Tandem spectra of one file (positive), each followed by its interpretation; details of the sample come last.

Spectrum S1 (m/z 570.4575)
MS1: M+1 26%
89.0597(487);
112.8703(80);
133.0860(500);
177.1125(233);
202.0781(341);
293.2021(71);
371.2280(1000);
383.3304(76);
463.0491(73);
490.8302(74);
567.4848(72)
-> Likely formula C29H60O9 ([M+NH4]+, ion C29H64NO9+). RT = 26.9 min CE 23.
Structure candidates for C29H60O9 [M+NH4]+, most likely first: 0.26 CCCCCCCCCCCC(C)OCCOCCOCCOCCOCCOCCOCCOCCO | 0.07 CCCCCCCCCCCCCOCCOCCOCCOCCOCCOCCOCCOCCO | 0.67 other
Assigned peaks: 89.0597 = C4H9O2+ | 133.0860 = C6H13O3+ | 177.1125 = C8H17O4+ | 371.2280 = C16H35O9+

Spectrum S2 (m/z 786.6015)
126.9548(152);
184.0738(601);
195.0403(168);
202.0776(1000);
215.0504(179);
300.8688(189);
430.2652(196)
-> phosphatidylcholine; PC 36:2; C44H84NO8P; [M+H]+. Sum composition; the individual chains are not resolved. RT = 23.1 min CE 23.
Assigned peaks: 184.0738 = C5H15NO4P+

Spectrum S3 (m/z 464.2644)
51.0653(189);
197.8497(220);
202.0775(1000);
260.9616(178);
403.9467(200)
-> Not annotated. RT = 23.3 min CE 23.

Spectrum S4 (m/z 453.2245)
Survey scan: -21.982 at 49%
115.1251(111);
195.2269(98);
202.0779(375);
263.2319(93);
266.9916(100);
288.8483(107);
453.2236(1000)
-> No annotation. RT = 26.9 min CE 23.

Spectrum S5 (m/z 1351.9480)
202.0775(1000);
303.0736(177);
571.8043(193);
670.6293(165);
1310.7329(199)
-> No confident match or formula. RT = 22.8 min CE 23.

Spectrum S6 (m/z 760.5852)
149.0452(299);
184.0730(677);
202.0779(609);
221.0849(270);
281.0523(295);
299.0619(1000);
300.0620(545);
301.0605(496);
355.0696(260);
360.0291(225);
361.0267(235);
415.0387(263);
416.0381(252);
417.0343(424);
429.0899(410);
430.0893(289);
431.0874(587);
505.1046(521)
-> Fragments are those of a phosphatidylcholine. Mass fits PC 34:1, C42H82NO8P, as [M+H]+. RT = 26.5 min CE 23.
Assigned peaks: 149.0452 = C5H9O5+ | 184.0730 = C5H15NO4P+

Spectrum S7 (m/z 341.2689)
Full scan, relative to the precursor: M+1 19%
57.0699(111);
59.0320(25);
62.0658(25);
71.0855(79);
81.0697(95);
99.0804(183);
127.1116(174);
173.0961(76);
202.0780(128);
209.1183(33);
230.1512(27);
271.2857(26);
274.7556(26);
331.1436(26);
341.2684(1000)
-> Composition C20H37O4+; not identified further. RT = 27.7 min CE 23.
Assigned peaks: 57.0699 = C4H9+ | 71.0855 = C5H11+ | 81.0697 = C6H9+ | 99.0804 = C6H11O+ | 127.1116 = C8H15O+ | 173.0961 = C12H13O+ | 341.2684 = C20H37O4+ precursor

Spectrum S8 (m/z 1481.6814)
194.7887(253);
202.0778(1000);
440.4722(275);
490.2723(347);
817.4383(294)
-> Not annotated. RT = 26.1 min CE 23.

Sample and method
Species: Homo sapiens
Acquired on: Thermo Orbitrap Exploris 240
Material: cultured fibroblast cells
Time: 24 hours post infection
Treatment: HCMV infection (TB40/E-GFP)
Strain: HFF-hTERT fibroblasts
Run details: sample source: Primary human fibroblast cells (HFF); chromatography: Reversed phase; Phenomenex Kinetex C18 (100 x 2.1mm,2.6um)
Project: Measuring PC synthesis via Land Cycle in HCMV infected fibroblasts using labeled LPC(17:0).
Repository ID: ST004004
